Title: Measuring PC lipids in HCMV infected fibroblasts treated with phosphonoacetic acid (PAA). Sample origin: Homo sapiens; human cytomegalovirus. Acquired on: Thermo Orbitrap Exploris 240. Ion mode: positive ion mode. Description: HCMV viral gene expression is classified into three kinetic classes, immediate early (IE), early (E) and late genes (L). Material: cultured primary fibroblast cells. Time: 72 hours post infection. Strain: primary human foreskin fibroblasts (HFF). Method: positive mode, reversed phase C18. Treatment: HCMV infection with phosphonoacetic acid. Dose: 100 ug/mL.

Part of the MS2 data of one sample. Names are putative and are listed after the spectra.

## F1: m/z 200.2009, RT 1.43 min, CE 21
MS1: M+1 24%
> (74.0964,4.1) C4H12N+ loss of C8H14O
> (80.9478,3.2)
> (82.9449,3.9)
> (91.9159,2.2)
> (140.1432,25.9) C9H18N+ loss of C3H8O
> (200.2008,100.0) C12H26NO+ precursor
## F2: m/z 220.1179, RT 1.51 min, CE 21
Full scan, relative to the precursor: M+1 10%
> (72.0703,1.8)
> (90.0549,26.2) C3H8NO2+ loss of C6H10O3
> (116.0341,4.4) C4H6NO3+ (piece *C(=O)NCCC(=O)O)
> (161.8754,2.0)
> (184.0968,7.5) C9H14NO3+ loss of 2 H2O
> (202.1074,14.0) C9H16NO4+ loss of H2O
> (216.2296,2.1)
> (220.1180,100.0) C9H18NO5+ precursor
## F3: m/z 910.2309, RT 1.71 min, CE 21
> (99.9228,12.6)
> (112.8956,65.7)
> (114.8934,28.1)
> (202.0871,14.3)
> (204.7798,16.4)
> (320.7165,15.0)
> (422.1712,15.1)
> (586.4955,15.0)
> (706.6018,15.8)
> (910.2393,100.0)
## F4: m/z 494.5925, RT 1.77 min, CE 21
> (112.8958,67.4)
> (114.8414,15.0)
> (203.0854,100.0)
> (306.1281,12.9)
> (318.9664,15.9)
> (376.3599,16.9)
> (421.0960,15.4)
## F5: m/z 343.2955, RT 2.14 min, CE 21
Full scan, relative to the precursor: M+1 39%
> (112.8955,7.7)
> (122.8400,4.9)
> (203.0703,5.0)
> (240.2323,100.0) C15H30NO+ loss of C4H9NO2
> (245.3034,5.3)
> (321.0034,4.7)
> (341.0571,5.2)
> (343.2960,49.0) C19H39N2O3+ precursor
## F6: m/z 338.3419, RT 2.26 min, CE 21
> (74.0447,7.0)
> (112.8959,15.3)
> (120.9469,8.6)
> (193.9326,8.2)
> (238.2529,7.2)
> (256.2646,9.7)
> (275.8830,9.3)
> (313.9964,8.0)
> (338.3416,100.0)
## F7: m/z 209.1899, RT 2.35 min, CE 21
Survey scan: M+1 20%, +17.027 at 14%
> (57.0699,1.4) C4H9+ loss of C10H16O
> (59.0493,0.7) C3H7O+ loss of C11H18
> (83.0856,2.0) C6H11+ loss of C8H14O
> (85.0650,1.0) C5H9O+ loss of C9H16
> (85.1014,0.6) C6H13+ loss of C8H12O
> (95.0855,3.0) C7H11+ loss of C7H14O
> (97.0648,0.6) C6H9O+ loss of C8H16
> (107.0857,0.7) C8H11+ loss of C6H14O
> (109.1012,1.3) C8H13+ loss of C6H12O
> (121.1010,1.0) C9H13+ loss of C5H12O
> (125.0959,3.2) C8H13O+ loss of C6H12
> (127.9551,0.6)
> (135.1170,3.0) C10H15+ loss of C4H10O
> (149.0234,0.9)
> (149.1324,0.9) C11H17+ loss of C3H8O
> (151.1485,1.5) C11H19+ loss of C3H6O
> (153.0791,0.6)
> (153.1276,5.2) C10H17O+ loss of C4H8
> (167.1431,1.0) C11H19O+ loss of C3H6
> (191.1797,2.1) C14H23+ loss of H2O
> (209.1900,100.0) C14H25O+ precursor
## F8: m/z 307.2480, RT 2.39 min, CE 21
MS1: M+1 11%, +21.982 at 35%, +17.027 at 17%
> (59.0492,100.0) C3H7O+
> (73.0868,5.3)
> (80.9480,9.7)
> (98.0910,5.2)
> (115.1118,22.4) C7H15O+ loss of C9H20O4
> (117.0908,12.4) C6H13O2+ loss of C10H22O3
> (123.9102,4.6)
> (129.9671,4.8)
> (131.9268,4.7)
> (141.9295,4.9)
> (173.1536,24.4) C10H21O2+ loss of C6H14O3
> (260.0356,4.6)
> (261.2502,4.5)
> (291.3329,4.1)
> (307.2477,61.6) C16H35O5+ precursor

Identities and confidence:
F1 (200.2009): Ion formula C12H26NO+; adduct and structure open. (p = 0.99)
F2 (220.1179): pantothenic acid, CC(C)(CO)C(O)C(=O)NCCC(=O)O; C9H17NO5, [M+H]+. No standard was run. Likely class: Organooxygen compounds. (p = 0.91).
Structure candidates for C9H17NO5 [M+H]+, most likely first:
  pantothenic acid, CC(C)(CO)C(O)C(=O)NCCC(=O)O, p=0.91
  none of these, p=0.09
F3 (910.2309): Unassigned.
F4 (494.5925): No confident match or formula.
F5 (343.2955): Ion formula C19H39N2O3+; adduct and structure open. Likely class: Carboxylic acids and derivatives. (p = 0.97)
F6 (338.3419): No confident match or formula.
F7 (209.1899): Ion formula C14H25O+; adduct and structure open. (p = 1.00)
F8 (307.2480): Ion C16H35O5+, likely [M+H]+ of C16H34O5; structure open. Likely class: Organooxygen compounds. (p = 0.93).
Structure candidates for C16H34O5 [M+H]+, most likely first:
  3-[3-[3-(3-butoxypropoxy)propoxy]propoxy]propan-1-ol, CCCCOCCCOCCCOCCCOCCCO, p=0.34
  CCCCOCC(C)OCC(C)OCC(C)OCC(C)O, p=0.25
  2-[2-[2-(2-butoxypropoxy)propoxy]propoxy]propan-1-ol, CCCCOC(C)COC(C)COC(C)COC(C)CO, p=0.06
  none of these, p=0.35
